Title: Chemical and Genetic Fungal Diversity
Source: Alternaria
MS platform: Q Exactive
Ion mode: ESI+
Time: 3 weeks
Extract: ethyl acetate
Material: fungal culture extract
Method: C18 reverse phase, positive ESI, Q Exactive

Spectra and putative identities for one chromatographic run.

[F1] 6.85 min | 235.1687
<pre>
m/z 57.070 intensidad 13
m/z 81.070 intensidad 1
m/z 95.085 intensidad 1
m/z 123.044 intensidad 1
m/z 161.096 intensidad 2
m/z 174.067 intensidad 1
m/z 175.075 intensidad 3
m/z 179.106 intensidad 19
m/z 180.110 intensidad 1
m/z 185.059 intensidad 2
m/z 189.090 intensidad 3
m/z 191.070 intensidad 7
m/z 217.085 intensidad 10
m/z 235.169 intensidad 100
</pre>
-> C15H23O2+; most likely C15H22O2 as [M+H]+. No structure assigned.
Peak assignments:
- 57.070 C4H9+
- 81.070 C6H9+
- 95.085 C7H11+
- 123.044 C7H7O2+
- 161.096 C11H13O+
- 179.106 C11H15O2+
- 235.169 C15H23O2+ (precursor)
Chance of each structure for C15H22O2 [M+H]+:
- 3,5-Ditert-butyl-4-hydroxybenzaldehyde, CC(C)(C)c1cc(C=O)cc(C(C)(C)C)c1O 0.39
- 3,5-Di-tert-butylsalicylaldehyde, CC(C)(C)c1cc(C=O)c(O)c(C(C)(C)C)c1 0.19
- 3,5-Di-tert-butylbenzoic acid, CC(C)(C)c1cc(C(=O)O)cc(C(C)(C)C)c1 0.04
- something else 0.38

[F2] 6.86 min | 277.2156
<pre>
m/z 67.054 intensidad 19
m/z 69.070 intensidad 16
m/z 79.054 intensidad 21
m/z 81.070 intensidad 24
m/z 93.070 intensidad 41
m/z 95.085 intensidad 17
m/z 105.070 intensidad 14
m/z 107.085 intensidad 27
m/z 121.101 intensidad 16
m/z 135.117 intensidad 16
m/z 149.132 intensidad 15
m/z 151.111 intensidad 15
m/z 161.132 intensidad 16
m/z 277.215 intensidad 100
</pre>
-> Composition C18H29O2+; not identified further.
Peak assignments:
- 67.054 C5H7+
- 69.070 C5H9+
- 79.054 C6H7+
- 81.070 C6H9+
- 93.070 C7H9+
- 95.085 C7H11+
- 105.070 C8H9+
- 107.085 C8H11+
- 135.117 C10H15+
- 149.132 C11H17+
- 151.111 C10H15O+
- 161.132 C12H17+
- 277.215 C18H29O2+ (precursor)

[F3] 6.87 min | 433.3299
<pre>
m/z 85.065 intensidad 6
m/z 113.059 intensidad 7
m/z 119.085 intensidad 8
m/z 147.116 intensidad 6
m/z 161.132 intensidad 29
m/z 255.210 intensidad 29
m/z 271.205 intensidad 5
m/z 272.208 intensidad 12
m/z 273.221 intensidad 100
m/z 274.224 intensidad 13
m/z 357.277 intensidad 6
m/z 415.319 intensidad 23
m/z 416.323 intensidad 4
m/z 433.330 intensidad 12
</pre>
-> C27H45O4+; most likely C27H44O4 as [M+H]+. No structure assigned.
Peak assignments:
- 85.065 C5H9O+
- 113.059 C6H9O2+
- 119.085 C9H11+
- 147.116 C11H15+
- 161.132 C12H17+
- 255.210 C19H27+
- 271.205 C19H27O+
- 273.221 C19H29O+
- 357.277 C24H37O2+
- 415.319 C27H43O3+
- 433.330 C27H45O4+ (precursor)

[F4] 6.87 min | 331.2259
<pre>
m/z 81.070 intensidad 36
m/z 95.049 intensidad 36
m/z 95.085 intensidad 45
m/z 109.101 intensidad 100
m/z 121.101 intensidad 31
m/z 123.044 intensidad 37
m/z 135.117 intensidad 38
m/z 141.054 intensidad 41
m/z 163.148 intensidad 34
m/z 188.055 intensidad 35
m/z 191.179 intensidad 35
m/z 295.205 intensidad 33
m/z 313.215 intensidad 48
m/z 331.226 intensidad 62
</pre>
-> Composition C21H31O3+; not identified further.
Peak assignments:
- 81.070 C6H9+
- 95.049 C6H7O+
- 95.085 C7H11+
- 109.101 C8H13+
- 123.044 C7H7O2+
- 135.117 C10H15+
- 141.054 C7H9O3+
- 163.148 C12H19+
- 191.179 C14H23+
- 295.205 C21H27O+
- 313.215 C21H29O2+
- 331.226 C21H31O3+ (precursor)

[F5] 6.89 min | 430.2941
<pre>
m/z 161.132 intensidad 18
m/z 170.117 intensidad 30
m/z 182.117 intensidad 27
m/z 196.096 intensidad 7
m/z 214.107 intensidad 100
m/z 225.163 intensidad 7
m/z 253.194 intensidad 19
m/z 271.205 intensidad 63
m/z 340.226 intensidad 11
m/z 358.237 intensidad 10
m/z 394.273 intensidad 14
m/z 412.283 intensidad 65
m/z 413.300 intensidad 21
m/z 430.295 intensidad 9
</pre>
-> [M+H]+ of C26H39NO4; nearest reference CCC(C)c1c(O)c(C(=O)C2C3C(C)CC(C)CC3C=CC2C2(C)OC2C)c(O)n1C, or a close isomer.
Peak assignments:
- 161.132 C12H17+
- 170.117 C9H16NO2+
- 182.117 C10H16NO2+
- 196.096 C10H14NO3+
- 214.107 C10H16NO4+
- 225.163 C17H21+
- 340.226 C22H30NO2+
- 358.237 C22H32NO3+
- 394.273 C26H36NO2+
- 412.283 C26H38NO3+
- 430.295 C26H40NO4+ (precursor)

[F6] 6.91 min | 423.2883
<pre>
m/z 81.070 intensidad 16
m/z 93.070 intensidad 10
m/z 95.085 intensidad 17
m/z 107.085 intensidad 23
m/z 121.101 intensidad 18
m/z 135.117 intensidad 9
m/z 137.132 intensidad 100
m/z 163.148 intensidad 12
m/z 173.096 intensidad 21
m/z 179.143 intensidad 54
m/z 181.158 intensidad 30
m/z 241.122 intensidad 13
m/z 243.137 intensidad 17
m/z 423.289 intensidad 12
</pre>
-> Ion formula probably C28H39O3+.
Peak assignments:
- 81.070 C6H9+
- 93.070 C7H9+
- 95.085 C7H11+
- 107.085 C8H11+
- 135.117 C10H15+
- 137.132 C10H17+
- 163.148 C12H19+
- 173.096 C12H13O+
- 179.143 C12H19O+
- 181.158 C12H21O+
- 241.122 C16H17O2+
- 243.137 C16H19O2+
- 423.289 C28H39O3+ (precursor)

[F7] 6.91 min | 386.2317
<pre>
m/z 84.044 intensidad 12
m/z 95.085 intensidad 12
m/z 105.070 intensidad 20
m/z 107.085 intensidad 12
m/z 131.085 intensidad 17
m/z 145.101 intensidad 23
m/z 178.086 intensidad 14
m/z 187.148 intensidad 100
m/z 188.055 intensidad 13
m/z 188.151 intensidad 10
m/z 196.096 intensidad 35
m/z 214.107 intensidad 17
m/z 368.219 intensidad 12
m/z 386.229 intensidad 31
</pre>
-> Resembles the [M+H]+ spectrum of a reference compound (CC=CC=CC1C=CC2CC(C)CCC2C1(C)C(=O)c1c(O)[nH]c(C(C)O)c1O, m/z 400.2482); the precursor differs by -CH2. 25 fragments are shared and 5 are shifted. Ion C23H32NO4+, neutral C23H31NO4. Treat the relationship as a lead only.
Peak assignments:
- 84.044 C4H6NO+
- 95.085 C7H11+
- 105.070 C8H9+
- 107.085 C8H11+
- 131.085 C10H11+
- 145.101 C11H13+
- 178.086 C10H12NO2+
- 187.148 C14H19+
- 196.096 C10H14NO3+
- 386.229 C23H32NO4+ (precursor)

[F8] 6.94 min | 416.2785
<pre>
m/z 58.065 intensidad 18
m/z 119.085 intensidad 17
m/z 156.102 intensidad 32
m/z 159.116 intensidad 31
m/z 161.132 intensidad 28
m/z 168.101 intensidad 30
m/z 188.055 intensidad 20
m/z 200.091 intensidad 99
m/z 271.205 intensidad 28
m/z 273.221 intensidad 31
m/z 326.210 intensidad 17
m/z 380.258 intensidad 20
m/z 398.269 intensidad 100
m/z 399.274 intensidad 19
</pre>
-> C25H38NO4+; most likely C25H37NO4 as [M+H]+. No structure assigned.
Peak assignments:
- 58.065 C3H8N+
- 119.085 C9H11+
- 156.102 C8H14NO2+
- 159.116 C12H15+
- 161.132 C12H17+
- 168.101 C9H14NO2+
- 200.091 C9H14NO4+
- 271.205 C19H27O+
- 273.221 C19H29O+
- 326.210 C21H28NO2+
- 380.258 C25H34NO2+
- 398.269 C25H36NO3+
Chance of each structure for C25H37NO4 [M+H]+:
- CC1CC(C)C2C(C=CC(C3(C)OC3C)C2C(=O)C2=C(O)C(C(C)C)N(C)C2=O)C1 0.20
- something else 0.80

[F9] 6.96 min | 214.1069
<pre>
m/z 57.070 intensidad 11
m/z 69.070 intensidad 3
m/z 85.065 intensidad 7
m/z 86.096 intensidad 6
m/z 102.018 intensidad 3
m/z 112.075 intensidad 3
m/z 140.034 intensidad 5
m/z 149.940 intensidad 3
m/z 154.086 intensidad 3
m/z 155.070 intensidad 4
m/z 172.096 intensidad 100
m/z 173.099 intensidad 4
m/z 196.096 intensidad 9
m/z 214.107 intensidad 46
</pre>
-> Composition C10H16NO4+; not identified further. Possibly formed in the source.
Peak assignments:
- 57.070 C4H9+
- 85.065 C5H9O+
- 86.096 C5H12N+
- 140.034 C6H6NO3+
- 172.096 C8H14NO3+
- 196.096 C10H14NO3+
- 214.107 C10H16NO4+ (precursor)

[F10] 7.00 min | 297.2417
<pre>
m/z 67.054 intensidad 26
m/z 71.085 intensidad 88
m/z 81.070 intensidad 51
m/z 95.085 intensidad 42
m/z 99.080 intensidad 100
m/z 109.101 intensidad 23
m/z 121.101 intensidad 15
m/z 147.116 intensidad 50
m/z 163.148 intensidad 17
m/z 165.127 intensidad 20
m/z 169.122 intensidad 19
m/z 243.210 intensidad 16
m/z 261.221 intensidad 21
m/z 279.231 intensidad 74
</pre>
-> Composition C18H33O3+; not identified further.
Peak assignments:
- 67.054 C5H7+
- 71.085 C5H11+
- 81.070 C6H9+
- 95.085 C7H11+
- 99.080 C6H11O+
- 109.101 C8H13+
- 147.116 C11H15+
- 163.148 C12H19+
- 165.127 C11H17O+
- 169.122 C10H17O2+
- 243.210 C18H27+
- 261.221 C18H29O+
- 279.231 C18H31O2+

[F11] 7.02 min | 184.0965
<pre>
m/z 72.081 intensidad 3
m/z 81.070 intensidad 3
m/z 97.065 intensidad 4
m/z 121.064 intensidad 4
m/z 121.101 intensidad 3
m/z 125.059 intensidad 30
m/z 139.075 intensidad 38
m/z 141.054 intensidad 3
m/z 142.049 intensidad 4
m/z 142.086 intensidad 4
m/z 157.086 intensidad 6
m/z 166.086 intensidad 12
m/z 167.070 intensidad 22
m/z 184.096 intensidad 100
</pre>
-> C9H14NO3+; most likely C9H13NO3 as [M+H]+. No structure assigned.
Peak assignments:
- 72.081 C4H10N+
- 81.070 C6H9+
- 97.065 C6H9O+
- 121.064 C8H9O+
- 125.059 C7H9O2+
- 139.075 C8H11O2+
- 141.054 C7H9O3+
- 142.049 C6H8NO3+
- 142.086 C7H12NO2+
- 157.086 C8H13O3+
- 166.086 C9H12NO2+
- 167.070 C9H11O3+
- 184.096 C9H14NO3+ (precursor)
Chance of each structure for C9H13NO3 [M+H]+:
- 3-Aipta, CC(=O)C1=C(O)C(C(C)C)NC1=O 0.15
- something else 0.85

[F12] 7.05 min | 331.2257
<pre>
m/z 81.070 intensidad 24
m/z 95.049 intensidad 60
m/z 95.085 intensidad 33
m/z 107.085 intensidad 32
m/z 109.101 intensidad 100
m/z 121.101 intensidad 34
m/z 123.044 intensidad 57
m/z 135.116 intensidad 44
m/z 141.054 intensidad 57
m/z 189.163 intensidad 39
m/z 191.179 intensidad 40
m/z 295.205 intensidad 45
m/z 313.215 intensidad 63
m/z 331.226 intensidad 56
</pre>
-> Composition C21H31O3+; not identified further.
Peak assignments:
- 81.070 C6H9+
- 95.049 C6H7O+
- 95.085 C7H11+
- 107.085 C8H11+
- 109.101 C8H13+
- 123.044 C7H7O2+
- 135.116 C10H15+
- 141.054 C7H9O3+
- 189.163 C14H21+
- 191.179 C14H23+
- 295.205 C21H27O+
- 313.215 C21H29O2+
- 331.226 C21H31O3+ (precursor)

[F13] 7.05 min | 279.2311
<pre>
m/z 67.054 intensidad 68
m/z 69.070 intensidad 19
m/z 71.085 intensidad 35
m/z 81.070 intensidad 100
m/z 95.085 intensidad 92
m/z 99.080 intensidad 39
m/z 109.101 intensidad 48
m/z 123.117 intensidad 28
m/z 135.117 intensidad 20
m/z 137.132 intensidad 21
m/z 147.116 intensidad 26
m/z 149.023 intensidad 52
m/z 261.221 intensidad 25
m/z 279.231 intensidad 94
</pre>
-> Composition C18H31O2+; not identified further. Class: Fatty Acyls. Possibly formed in the source.
Peak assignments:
- 67.054 C5H7+
- 69.070 C5H9+
- 71.085 C5H11+
- 81.070 C6H9+
- 95.085 C7H11+
- 99.080 C6H11O+
- 109.101 C8H13+
- 123.117 C9H15+
- 135.117 C10H15+
- 137.132 C10H17+
- 147.116 C11H15+
- 261.221 C18H29O+
- 279.231 C18H31O2+ (precursor)

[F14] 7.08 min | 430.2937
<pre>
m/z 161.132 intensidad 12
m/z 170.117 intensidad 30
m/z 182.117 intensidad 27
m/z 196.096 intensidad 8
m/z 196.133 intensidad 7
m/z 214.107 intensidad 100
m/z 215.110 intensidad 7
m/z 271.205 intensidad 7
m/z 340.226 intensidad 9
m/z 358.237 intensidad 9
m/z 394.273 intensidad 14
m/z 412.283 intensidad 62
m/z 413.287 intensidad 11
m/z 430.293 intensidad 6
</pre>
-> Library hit: CCC(C)c1c(O)c(C(=O)C2C3C(C)CC(C)CC3C=CC2C2(C)OC2C)c(O)n1C; C26H39NO4; [M+H]+.
Peak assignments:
- 161.132 C12H17+
- 170.117 C9H16NO2+ (*c1c(O)c(C(C)CC)n(C)c1O)
- 182.117 C10H16NO2+
- 196.096 C10H14NO3+ (*C(=O)c1c(O)c(C(C)CC)n(C)c1O)
- 196.133 C11H18NO2+
- 214.107 C10H16NO4+
- 340.226 C22H30NO2+
- 358.237 C22H32NO3+ (*C1C=CC2CC(C)CC(C)C2C1C(=O)c1c(O)c(C(C)CC)n(C)c1O)
- 394.273 C26H36NO2+
- 412.283 C26H38NO3+
- 430.293 C26H40NO4+ (precursor)

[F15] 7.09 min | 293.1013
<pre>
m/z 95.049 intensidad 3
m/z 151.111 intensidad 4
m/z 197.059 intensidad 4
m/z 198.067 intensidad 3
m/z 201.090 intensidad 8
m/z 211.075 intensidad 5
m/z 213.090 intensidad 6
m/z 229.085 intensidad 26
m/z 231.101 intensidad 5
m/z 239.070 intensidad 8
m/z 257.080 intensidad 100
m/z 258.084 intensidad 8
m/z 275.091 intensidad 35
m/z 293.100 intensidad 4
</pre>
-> [M+H]+ of C15H16O6. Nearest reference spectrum Altenuene, COc1cc(O)c2c(c1)C1=CC(O)C(O)CC1(C)OC2=O; the fit is partial, so an isomer is as likely.
Peak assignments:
- 197.059 C13H9O2+
- 201.090 C13H13O2+
- 211.075 C14H11O2+
- 213.090 C14H13O2+
- 229.085 C14H13O3+
- 231.101 C14H15O3+
- 239.070 C15H11O3+
- 257.080 C15H13O4+
- 275.091 C15H15O5+
- 293.100 C15H17O6+ (precursor)

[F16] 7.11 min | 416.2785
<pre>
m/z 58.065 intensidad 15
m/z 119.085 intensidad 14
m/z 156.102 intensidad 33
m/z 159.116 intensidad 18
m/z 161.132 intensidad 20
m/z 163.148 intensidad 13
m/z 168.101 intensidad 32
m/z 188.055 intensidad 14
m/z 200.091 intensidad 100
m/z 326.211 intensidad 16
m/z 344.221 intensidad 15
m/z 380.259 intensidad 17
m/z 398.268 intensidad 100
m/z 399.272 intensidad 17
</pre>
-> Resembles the [M+H]+ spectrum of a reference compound (CCC(C)c1c(O)c(C(=O)C2C3C(C)CC(C)CC3C=CC2C2(C)OC2C)c(O)n1C, m/z 430.2952); the precursor differs by -CH2. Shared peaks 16, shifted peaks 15. So [M+H]+ of C25H37NO4. Suggests one CH2 fewer (demethylated form or lower homolog). The link is tentative.
Peak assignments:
- 119.085 C9H11+
- 156.102 C8H14NO2+
- 159.116 C12H15+
- 161.132 C12H17+
- 163.148 C12H19+
- 168.101 C9H14NO2+
- 200.091 C9H14NO4+
- 326.211 C21H28NO2+
- 344.221 C21H30NO3+
- 380.259 C25H34NO2+
- 398.268 C25H36NO3+

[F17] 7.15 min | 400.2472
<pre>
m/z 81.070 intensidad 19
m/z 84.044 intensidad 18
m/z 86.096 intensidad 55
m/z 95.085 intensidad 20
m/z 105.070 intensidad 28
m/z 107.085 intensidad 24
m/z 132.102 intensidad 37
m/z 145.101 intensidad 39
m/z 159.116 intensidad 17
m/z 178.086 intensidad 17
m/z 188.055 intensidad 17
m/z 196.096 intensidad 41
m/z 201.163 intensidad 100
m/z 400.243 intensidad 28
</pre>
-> [M+H]+ of C24H33NO4. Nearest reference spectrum Altersetin, CC=CC=CC1C=CC2CC(C)CCC2C1(C)C(O)=C1C(=O)C(C(C)O)N=C1O; the fit is partial, so an isomer is as likely. Ambiguous: CC=CC=CC1C=CC2CC(C)CCC2C1(C)C(=O)c1c(O)[nH]c(C(C)O)c1O fits too.
Peak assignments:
- 81.070 C6H9+
- 84.044 C4H6NO+
- 95.085 C7H11+
- 105.070 C8H9+
- 107.085 C8H11+
- 145.101 C11H13+
- 159.116 C12H15+
- 178.086 C10H12NO2+
- 196.096 C10H14NO3+
- 201.163 C15H21+
- 400.243 C24H34NO4+ (precursor)

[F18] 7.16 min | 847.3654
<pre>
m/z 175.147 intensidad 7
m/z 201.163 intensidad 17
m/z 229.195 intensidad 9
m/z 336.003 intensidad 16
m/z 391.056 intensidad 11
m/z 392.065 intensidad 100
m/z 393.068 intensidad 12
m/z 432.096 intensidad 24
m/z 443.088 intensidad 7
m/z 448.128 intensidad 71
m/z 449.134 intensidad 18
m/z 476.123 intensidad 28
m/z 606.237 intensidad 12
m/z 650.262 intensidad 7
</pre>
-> No annotation.

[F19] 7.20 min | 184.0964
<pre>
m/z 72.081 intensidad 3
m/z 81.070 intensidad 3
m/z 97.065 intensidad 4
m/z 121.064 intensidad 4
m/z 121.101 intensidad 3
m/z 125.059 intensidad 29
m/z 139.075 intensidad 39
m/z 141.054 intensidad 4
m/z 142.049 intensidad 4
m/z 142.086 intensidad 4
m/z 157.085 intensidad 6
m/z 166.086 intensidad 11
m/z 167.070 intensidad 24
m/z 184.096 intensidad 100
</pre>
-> C9H14NO3+; most likely C9H13NO3 as [M+H]+. No structure assigned.
Peak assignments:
- 72.081 C4H10N+
- 81.070 C6H9+
- 97.065 C6H9O+
- 121.064 C8H9O+
- 125.059 C7H9O2+
- 139.075 C8H11O2+
- 141.054 C7H9O3+
- 142.049 C6H8NO3+
- 142.086 C7H12NO2+
- 157.085 C8H13O3+
- 166.086 C9H12NO2+
- 167.070 C9H11O3+
- 184.096 C9H14NO3+ (precursor)
Chance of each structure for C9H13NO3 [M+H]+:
- 3-Aipta, CC(=O)C1=C(O)C(C(C)C)NC1=O 0.15
- something else 0.85

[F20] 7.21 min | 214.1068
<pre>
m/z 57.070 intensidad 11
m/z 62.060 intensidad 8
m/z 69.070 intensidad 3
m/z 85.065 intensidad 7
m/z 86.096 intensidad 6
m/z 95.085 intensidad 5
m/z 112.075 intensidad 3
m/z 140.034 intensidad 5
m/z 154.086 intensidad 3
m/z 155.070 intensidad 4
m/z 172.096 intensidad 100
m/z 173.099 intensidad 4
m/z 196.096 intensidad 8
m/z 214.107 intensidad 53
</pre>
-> Composition C10H16NO4+; not identified further.
Peak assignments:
- 57.070 C4H9+
- 62.060 C2H8NO+
- 85.065 C5H9O+
- 86.096 C5H12N+
- 95.085 C7H11+
- 140.034 C6H6NO3+
- 155.070 C8H11O3+
- 172.096 C8H14NO3+
- 196.096 C10H14NO3+
- 214.107 C10H16NO4+ (precursor)

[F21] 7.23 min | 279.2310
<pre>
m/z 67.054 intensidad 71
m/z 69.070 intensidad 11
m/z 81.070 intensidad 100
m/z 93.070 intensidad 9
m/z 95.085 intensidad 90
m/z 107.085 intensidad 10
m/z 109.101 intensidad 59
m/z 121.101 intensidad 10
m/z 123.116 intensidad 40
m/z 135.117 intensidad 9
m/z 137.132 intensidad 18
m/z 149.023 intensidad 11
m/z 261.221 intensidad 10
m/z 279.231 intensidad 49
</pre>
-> Composition C18H31O2+; not identified further.
Peak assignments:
- 67.054 C5H7+
- 69.070 C5H9+
- 81.070 C6H9+
- 93.070 C7H9+
- 95.085 C7H11+
- 107.085 C8H11+
- 109.101 C8H13+
- 123.116 C9H15+
- 135.117 C10H15+
- 137.132 C10H17+
- 261.221 C18H29O+
- 279.231 C18H31O2+ (precursor)

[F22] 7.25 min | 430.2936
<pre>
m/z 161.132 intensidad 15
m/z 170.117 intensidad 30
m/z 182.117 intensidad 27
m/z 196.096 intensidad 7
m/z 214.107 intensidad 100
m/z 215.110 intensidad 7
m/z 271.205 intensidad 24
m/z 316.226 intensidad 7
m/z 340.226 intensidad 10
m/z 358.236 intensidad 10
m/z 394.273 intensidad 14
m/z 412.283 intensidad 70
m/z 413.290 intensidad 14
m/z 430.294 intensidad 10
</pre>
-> C26H39NO4, [M+H]+, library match (level 2). SMILES CCC(C)c1c(O)c(C(=O)C2C3C(C)CC(C)CC3C=CC2C2(C)OC2C)c(O)n1C.
Peak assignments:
- 161.132 C12H17+
- 170.117 C9H16NO2+ (*c1c(O)c(C(C)CC)n(C)c1O)
- 182.117 C10H16NO2+
- 196.096 C10H14NO3+ (*C(=O)c1c(O)c(C(C)CC)n(C)c1O)
- 214.107 C10H16NO4+
- 316.226 C20H30NO2+
- 340.226 C22H30NO2+
- 358.236 C22H32NO3+ (*C1C=CC2CC(C)CC(C)C2C1C(=O)c1c(O)c(C(C)CC)n(C)c1O)
- 394.273 C26H36NO2+
- 412.283 C26H38NO3+
- 430.294 C26H40NO4+ (precursor)

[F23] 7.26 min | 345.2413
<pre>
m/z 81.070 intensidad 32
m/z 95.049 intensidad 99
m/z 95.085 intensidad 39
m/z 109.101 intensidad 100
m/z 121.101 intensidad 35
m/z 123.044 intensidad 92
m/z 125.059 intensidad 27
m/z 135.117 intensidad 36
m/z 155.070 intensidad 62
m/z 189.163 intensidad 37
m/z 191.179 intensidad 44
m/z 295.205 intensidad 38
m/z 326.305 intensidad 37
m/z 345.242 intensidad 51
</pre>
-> Composition C22H33O3+; not identified further.
Peak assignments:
- 81.070 C6H9+
- 95.049 C6H7O+
- 95.085 C7H11+
- 109.101 C8H13+
- 123.044 C7H7O2+
- 125.059 C7H9O2+
- 135.117 C10H15+
- 155.070 C8H11O3+
- 189.163 C14H21+
- 191.179 C14H23+
- 295.205 C21H27O+
- 345.242 C22H33O3+ (precursor)

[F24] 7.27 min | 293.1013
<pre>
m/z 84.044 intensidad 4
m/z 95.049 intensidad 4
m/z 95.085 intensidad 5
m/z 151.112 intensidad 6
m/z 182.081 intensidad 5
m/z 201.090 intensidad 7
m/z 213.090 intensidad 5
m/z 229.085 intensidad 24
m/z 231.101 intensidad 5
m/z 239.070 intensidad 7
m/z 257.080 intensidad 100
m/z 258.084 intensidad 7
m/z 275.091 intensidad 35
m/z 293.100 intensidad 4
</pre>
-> Tentative: Altenuene (C15H16O6, [M+H]+), COc1cc(O)c2c(c1)C1=CC(O)C(O)CC1(C)OC2=O, or a close isomer.
Peak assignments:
- 201.090 C13H13O2+
- 213.090 C14H13O2+
- 229.085 C14H13O3+
- 231.101 C14H15O3+
- 239.070 C15H11O3+
- 257.080 C15H13O4+
- 275.091 C15H15O5+
- 293.100 C15H17O6+ (precursor)

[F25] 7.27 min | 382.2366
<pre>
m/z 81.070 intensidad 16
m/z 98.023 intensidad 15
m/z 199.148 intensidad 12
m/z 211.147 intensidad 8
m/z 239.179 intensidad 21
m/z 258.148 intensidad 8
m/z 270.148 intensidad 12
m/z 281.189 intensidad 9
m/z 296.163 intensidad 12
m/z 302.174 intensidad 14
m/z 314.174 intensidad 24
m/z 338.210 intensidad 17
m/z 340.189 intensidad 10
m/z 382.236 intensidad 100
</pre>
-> Composition C24H32NO3+; not identified further.
Peak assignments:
- 81.070 C6H9+
- 98.023 C4H4NO2+
- 199.148 C15H19+
- 211.147 C16H19+
- 239.179 C18H23+
- 258.148 C16H20NO2+
- 270.148 C17H20NO2+
- 281.189 C20H25O+
- 296.163 C19H22NO2+
- 302.174 C18H24NO3+
- 314.174 C19H24NO3+
- 338.210 C22H28NO2+
- 340.189 C21H26NO3+
- 382.236 C24H32NO3+ (precursor)

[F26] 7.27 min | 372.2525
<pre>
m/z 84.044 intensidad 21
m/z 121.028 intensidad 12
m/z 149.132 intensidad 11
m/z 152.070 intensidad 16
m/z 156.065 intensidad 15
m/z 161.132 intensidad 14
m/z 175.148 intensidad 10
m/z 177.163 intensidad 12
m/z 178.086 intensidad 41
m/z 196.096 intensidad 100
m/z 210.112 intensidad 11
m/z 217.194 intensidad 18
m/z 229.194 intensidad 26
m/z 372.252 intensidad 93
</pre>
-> C23H34NO3+; most likely C23H33NO3 as [M+H]+. No structure assigned.
Peak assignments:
- 84.044 C4H6NO+
- 121.028 C7H5O2+
- 149.132 C11H17+
- 152.070 C8H10NO2+
- 156.065 C7H10NO3+
- 161.132 C12H17+
- 175.148 C13H19+
- 177.163 C13H21+
- 178.086 C10H12NO2+
- 196.096 C10H14NO3+
- 210.112 C11H16NO3+
- 217.194 C16H25+
- 229.194 C17H25+
- 372.252 C23H34NO3+ (precursor)

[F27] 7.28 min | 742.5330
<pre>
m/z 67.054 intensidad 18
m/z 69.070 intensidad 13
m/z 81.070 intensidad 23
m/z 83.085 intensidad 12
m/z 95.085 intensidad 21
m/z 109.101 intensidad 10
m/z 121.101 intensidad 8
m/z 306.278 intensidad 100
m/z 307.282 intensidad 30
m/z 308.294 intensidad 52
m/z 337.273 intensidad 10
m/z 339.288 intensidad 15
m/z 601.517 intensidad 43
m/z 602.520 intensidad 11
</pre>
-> [M+H]+ of PE 36:3, C41H76NO8P (rule-based lipid annotation).
Peak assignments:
- 67.054 C5H7+
- 69.070 C5H9+
- 81.070 C6H9+
- 83.085 C6H11+
- 95.085 C7H11+
- 109.101 C8H13+
- 306.278 C20H36NO+
- 308.294 C20H38NO+
- 337.273 C21H37O3+
- 339.288 C21H39O3+
- 601.517 C39H69O4+

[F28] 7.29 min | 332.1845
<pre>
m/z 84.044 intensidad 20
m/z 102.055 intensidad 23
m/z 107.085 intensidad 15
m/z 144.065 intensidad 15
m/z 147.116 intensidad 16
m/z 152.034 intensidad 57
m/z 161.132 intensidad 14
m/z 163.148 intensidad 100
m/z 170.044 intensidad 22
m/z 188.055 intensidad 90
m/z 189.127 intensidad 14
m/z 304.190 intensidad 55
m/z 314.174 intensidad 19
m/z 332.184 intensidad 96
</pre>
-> Composition C19H26NO4+; not identified further.
Peak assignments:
- 84.044 C4H6NO+
- 102.055 C4H8NO2+
- 107.085 C8H11+
- 144.065 C6H10NO3+
- 147.116 C11H15+
- 152.034 C7H6NO3+
- 161.132 C12H17+
- 163.148 C12H19+
- 170.044 C7H8NO4+
- 189.127 C13H17O+
- 304.190 C18H26NO3+
- 314.174 C19H24NO3+
- 332.184 C19H26NO4+ (precursor)

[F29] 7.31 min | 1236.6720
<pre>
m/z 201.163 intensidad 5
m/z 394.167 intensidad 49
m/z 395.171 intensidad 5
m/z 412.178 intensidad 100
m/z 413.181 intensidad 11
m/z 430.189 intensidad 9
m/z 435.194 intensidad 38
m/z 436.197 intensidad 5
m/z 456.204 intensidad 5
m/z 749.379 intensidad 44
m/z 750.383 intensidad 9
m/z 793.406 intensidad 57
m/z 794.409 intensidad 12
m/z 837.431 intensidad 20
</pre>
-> Unassigned.

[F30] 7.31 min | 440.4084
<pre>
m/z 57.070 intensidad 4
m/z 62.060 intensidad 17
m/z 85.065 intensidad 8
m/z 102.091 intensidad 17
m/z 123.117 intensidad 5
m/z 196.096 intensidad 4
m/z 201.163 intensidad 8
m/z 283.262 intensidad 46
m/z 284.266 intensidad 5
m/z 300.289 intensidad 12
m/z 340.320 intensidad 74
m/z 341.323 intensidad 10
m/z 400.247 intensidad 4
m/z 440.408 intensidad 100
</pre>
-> C27H54NO3+; most likely C27H53NO3 as [M+H]+. No structure assigned.
Peak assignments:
- 57.070 C4H9+
- 62.060 C2H8NO+
- 85.065 C5H9O+
- 102.091 C5H12NO+
- 123.117 C9H15+
- 201.163 C15H21+
- 283.262 C18H35O2+
- 300.289 C18H38NO2+
- 340.320 C21H42NO2+
- 440.408 C27H54NO3+ (precursor)
Chance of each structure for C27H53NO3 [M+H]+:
- CCCCCCCCCCCCCCCC(=O)OCCN1C(C)(C)CC(O)CC1(C)C (in silico) 0.20
- something else 0.80
